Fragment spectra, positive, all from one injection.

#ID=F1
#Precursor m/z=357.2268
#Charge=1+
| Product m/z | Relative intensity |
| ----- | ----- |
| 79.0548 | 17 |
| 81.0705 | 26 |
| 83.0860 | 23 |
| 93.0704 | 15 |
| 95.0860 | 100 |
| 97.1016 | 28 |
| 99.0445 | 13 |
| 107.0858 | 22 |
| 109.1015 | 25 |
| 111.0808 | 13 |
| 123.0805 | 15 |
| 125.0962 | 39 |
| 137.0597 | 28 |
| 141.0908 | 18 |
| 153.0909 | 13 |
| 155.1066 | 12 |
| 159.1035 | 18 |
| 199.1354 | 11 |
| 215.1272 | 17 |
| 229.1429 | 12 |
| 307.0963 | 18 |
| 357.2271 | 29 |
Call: C19H33O6+; most likely C19H32O6 as [M+H]+. No structure assigned. Confidence 0.83. RT 231 s.
Fragment ions: 79.0548 C6H7+; 81.0705 C6H9+; 83.0860 C6H11+; 93.0704 C7H9+; 95.0860 C7H11+; 97.1016 C7H13+; 99.0445 C5H7O2+; 107.0858 C8H11+; 109.1015 C8H13+; 111.0808 C7H11O+; 137.0597 C8H9O2+; 141.0908 C8H13O2+; 153.0909 C9H13O2+; 155.1066 C9H15O2+; 215.1272 C11H19O4+; 229.1429 C12H21O4+; 357.2271 precursor

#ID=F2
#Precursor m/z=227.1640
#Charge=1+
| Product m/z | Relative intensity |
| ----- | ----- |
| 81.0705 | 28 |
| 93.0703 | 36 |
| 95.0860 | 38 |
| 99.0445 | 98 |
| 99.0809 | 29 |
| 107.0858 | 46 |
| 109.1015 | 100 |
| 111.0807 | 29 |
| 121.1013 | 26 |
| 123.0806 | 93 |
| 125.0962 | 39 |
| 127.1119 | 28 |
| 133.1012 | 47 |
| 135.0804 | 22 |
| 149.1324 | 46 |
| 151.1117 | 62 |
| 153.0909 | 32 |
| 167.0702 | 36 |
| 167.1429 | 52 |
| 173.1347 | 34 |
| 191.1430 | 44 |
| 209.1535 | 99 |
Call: C13H23O3+; most likely C13H22O3 as [M+H]+. No structure assigned. Confidence 0.87. RT 233 s.
Fragment ions: 81.0705 C6H9+; 93.0703 C7H9+; 95.0860 C7H11+; 99.0445 C5H7O2+; 99.0809 C6H11O+; 107.0858 C8H11+; 109.1015 C8H13+; 111.0807 C7H11O+; 127.1119 C8H15O+; 133.1012 C10H13+; 149.1324 C11H17+; 151.1117 C10H15O+; 153.0909 C9H13O2+; 167.1429 C11H19O+; 191.1430 C13H19O+; 209.1535 C13H21O2+

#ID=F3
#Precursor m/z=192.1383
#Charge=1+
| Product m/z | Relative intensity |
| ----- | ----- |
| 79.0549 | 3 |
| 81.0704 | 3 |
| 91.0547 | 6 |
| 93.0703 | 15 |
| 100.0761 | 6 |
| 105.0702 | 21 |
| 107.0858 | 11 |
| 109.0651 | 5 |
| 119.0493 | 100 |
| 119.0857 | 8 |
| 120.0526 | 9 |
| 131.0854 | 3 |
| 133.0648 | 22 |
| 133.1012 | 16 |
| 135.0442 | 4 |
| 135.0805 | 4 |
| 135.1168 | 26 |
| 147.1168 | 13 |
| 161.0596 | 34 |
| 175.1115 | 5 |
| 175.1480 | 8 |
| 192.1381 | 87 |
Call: Composition C12H18NO+; not identified further. Confidence 1.00. RT 234 s.
Fragment ions: 91.0547 C7H7+; 93.0703 C7H9+; 100.0761 C5H10NO+; 105.0702 C8H9+; 107.0858 C8H11+; 109.0651 C7H9O+; 119.0493 C8H7O+; 119.0857 C9H11+; 133.0648 C9H9O+; 133.1012 C10H13+; 135.1168 C10H15+; 147.1168 C11H15+; 175.1115 C12H15O+; 192.1381 precursor

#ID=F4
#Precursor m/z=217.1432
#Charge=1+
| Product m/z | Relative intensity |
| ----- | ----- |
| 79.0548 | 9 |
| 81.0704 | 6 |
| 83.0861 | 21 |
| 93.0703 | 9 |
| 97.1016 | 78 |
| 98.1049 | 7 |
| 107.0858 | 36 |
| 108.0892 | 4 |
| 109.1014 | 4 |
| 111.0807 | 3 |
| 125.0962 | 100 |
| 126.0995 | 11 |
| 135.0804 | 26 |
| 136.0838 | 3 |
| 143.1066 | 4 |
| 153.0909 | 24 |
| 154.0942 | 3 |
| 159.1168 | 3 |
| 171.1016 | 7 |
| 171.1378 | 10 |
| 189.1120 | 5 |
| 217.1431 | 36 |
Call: Composition C11H21O4+; not identified further. Confidence 1.00. RT 240 s.
Fragment ions: 79.0548 C6H7+; 81.0704 C6H9+; 83.0861 C6H11+; 93.0703 C7H9+; 97.1016 C7H13+; 107.0858 C8H11+; 143.1066 C8H15O2+; 153.0909 C9H13O2+; 171.1016 C9H15O3+; 171.1378 C10H19O2+; 189.1120 C9H17O4+; 217.1431 precursor

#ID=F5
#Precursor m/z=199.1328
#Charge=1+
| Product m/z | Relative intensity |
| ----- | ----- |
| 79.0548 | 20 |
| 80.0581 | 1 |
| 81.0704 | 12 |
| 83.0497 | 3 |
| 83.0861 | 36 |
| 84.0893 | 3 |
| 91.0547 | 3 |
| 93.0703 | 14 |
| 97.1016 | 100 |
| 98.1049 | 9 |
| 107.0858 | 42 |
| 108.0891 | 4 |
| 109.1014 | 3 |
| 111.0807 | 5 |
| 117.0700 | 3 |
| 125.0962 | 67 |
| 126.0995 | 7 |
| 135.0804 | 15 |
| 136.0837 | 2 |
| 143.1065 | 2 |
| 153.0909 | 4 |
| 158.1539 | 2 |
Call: Composition C11H19O3+; not identified further. Confidence 1.00. RT 241 s.
Chance of each structure for C11H20O4 [M+H-H2O]+: azelaic acid monoethyl ester, CCOC(=O)CCCCCCCC(=O)O: 0.30; none of these: 0.70
Fragment ions: 79.0548 C6H7+; 81.0704 C6H9+; 83.0861 C6H11+; 93.0703 C7H9+; 97.1016 C7H13+; 107.0858 C8H11+; 111.0807 C7H11O+; 153.0909 C9H13O2+

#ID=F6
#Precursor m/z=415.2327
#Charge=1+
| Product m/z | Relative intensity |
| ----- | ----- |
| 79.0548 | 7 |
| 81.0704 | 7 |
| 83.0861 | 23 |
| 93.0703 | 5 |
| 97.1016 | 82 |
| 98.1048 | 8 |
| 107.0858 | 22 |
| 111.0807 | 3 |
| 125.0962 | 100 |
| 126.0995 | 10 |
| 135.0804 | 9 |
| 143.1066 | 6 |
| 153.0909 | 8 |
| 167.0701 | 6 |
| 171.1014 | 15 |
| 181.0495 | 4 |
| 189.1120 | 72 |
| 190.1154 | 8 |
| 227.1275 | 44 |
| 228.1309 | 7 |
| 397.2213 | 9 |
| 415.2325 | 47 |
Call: Composition C21H35O8+; not identified further. Confidence 0.94. RT 242 s.
Fragment ions: 79.0548 C6H7+; 81.0704 C6H9+; 83.0861 C6H11+; 93.0703 C7H9+; 97.1016 C7H13+; 107.0858 C8H11+; 143.1066 C8H15O2+; 153.0909 C9H13O2+; 167.0701 C9H11O3+; 171.1014 C9H15O3+; 189.1120 C9H17O4+; 227.1275 C12H19O4+; 397.2213 C21H33O7+; 415.2325 precursor

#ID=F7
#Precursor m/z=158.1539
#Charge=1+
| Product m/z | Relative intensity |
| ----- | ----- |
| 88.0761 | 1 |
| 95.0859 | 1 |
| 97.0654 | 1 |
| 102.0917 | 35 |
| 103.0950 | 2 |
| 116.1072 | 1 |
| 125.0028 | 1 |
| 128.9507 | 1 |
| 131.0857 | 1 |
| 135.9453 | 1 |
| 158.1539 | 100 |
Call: C9H20NO+; most likely C9H19NO as [M+H]+. No structure assigned. Confidence 0.95. RT 243 s.
Fragment ions: 102.0917 C5H12NO+; 158.1539 precursor

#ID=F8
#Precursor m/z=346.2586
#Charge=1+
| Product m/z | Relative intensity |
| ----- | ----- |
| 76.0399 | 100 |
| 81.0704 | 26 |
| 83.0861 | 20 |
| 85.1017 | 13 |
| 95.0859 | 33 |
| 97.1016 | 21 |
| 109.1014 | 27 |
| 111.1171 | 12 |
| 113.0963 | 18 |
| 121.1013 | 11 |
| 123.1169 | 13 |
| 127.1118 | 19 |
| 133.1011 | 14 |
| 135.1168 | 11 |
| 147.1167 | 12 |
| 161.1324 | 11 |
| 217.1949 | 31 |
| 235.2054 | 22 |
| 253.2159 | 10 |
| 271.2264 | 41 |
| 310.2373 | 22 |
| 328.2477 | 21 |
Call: C18H36NO5+; most likely C18H35NO5 as [M+H]+. No structure assigned. Likely class: Carboxylic acids and derivatives. Confidence 0.98. RT 244 s.
Fragment ions: 76.0399 C2H6NO2+; 81.0704 C6H9+; 83.0861 C6H11+; 85.1017 C6H13+; 95.0859 C7H11+; 97.1016 C7H13+; 109.1014 C8H13+; 111.1171 C8H15+; 113.0963 C7H13O+; 123.1169 C9H15+; 127.1118 C8H15O+; 133.1011 C10H13+; 135.1168 C10H15+; 147.1167 C11H15+; 161.1324 C12H17+; 217.1949 C16H25+; 235.2054 C16H27O+; 253.2159 C16H29O2+; 271.2264 C16H31O3+; 310.2373 C18H32NO3+; 328.2477 C18H34NO4+

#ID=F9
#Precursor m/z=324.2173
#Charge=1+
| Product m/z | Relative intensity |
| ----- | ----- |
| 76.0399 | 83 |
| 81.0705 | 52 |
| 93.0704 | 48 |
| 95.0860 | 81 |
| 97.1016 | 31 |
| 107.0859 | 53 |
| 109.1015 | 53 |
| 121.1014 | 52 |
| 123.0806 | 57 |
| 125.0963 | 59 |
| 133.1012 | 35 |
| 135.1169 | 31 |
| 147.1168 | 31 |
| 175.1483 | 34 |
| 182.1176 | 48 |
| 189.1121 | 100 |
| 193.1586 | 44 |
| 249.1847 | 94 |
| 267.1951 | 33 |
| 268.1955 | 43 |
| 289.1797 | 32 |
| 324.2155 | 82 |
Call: Composition C18H30NO4+; not identified further. Confidence 0.98. RT 246 s.
Fragment ions: 76.0399 C2H6NO2+; 81.0705 C6H9+; 93.0704 C7H9+; 95.0860 C7H11+; 97.1016 C7H13+; 107.0859 C8H11+; 109.1015 C8H13+; 133.1012 C10H13+; 135.1169 C10H15+; 147.1168 C11H15+; 175.1483 C13H19+; 182.1176 C10H16NO2+; 189.1121 C9H17O4+; 193.1586 C13H21O+; 249.1847 C16H25O2+; 267.1951 C16H27O3+; 289.1797 C18H25O3+; 324.2155 precursor

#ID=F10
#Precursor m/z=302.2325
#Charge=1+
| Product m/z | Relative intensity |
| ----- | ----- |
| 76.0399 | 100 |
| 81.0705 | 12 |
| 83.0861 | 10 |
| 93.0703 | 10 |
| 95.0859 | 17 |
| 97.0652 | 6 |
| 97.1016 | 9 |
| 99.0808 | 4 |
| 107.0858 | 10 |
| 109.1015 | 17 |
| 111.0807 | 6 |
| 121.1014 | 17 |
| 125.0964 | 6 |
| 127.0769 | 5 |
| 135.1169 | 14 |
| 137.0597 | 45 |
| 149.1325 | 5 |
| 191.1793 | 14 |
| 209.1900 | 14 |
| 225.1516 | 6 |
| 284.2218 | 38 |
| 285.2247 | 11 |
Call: C16H32NO4+; most likely C16H31NO4 as [M+H]+. No structure assigned. Likely class: Carboxylic acids and derivatives. Confidence 0.99. RT 247 s.
Fragment ions: 76.0399 C2H6NO2+; 81.0705 C6H9+; 83.0861 C6H11+; 93.0703 C7H9+; 95.0859 C7H11+; 97.0652 C6H9O+; 97.1016 C7H13+; 99.0808 C6H11O+; 107.0858 C8H11+; 109.1015 C8H13+; 111.0807 C7H11O+; 135.1169 C10H15+; 137.0597 C8H9O2+; 149.1325 C11H17+; 191.1793 C14H23+; 209.1900 C14H25O+; 284.2218 C16H30NO3+

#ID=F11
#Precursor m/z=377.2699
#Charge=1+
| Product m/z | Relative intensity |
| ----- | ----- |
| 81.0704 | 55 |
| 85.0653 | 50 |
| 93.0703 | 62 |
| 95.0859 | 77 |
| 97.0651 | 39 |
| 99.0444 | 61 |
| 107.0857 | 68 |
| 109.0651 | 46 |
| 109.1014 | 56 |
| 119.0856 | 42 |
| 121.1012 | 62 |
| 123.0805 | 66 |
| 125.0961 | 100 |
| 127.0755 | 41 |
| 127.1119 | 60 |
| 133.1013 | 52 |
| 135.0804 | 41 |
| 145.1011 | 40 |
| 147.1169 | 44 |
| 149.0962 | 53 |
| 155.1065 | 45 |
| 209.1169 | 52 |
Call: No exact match. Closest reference: 5-(1,2,4a,5-tetramethyl-7-oxo-3,4,8,8a-tetrahydro-2H-naphthalen-1-yl)-3-methylpentanoic acid, CC1=CC(=O)CC2C1(C)CCC(C)C2(C)CCC(C)CC(=O)O ([M+H]+ 321.2424), shifted by +56.0262 (+C3H4O). Formula C23H36O4, [M+H]+. The scaffold is a hypothesis. RT 248 s.
Fragment ions: 81.0704 C6H9+; 85.0653 C5H9O+; 93.0703 C7H9+; 95.0859 C7H11+; 97.0651 C6H9O+; 99.0444 C5H7O2+; 107.0857 C8H11+; 109.0651 C7H9O+; 109.1014 C8H13+; 119.0856 C9H11+; 133.1013 C10H13+; 145.1011 C11H13+; 147.1169 C11H15+; 149.0962 C10H13O+

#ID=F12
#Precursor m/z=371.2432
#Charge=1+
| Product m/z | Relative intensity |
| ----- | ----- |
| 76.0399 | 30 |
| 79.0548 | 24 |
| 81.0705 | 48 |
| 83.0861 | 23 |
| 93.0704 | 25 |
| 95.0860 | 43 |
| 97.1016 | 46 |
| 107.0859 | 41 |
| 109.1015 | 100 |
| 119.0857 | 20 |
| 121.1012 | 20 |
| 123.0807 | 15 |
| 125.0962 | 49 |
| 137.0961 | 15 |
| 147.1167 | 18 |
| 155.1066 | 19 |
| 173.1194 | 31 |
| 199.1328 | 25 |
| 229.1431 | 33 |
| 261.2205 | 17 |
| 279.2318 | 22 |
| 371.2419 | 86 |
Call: Level 4: C20H35O6+. RT 252 s.
Fragment ions: 79.0548 C6H7+; 81.0705 C6H9+; 83.0861 C6H11+; 93.0704 C7H9+; 95.0860 C7H11+; 97.1016 C7H13+; 107.0859 C8H11+; 109.1015 C8H13+; 119.0857 C9H11+; 137.0961 C9H13O+; 147.1167 C11H15+; 155.1066 C9H15O2+; 199.1328 C11H19O3+; 229.1431 C12H21O4+; 261.2205 C18H29O+; 279.2318 C18H31O2+; 371.2419 precursor

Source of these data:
Source: Homo sapiens
MS platform: Q Exactive
Preparation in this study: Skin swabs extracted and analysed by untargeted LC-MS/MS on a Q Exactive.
Sample metadata: material: skin swab
Dataset: MS Person Group 2
Tags: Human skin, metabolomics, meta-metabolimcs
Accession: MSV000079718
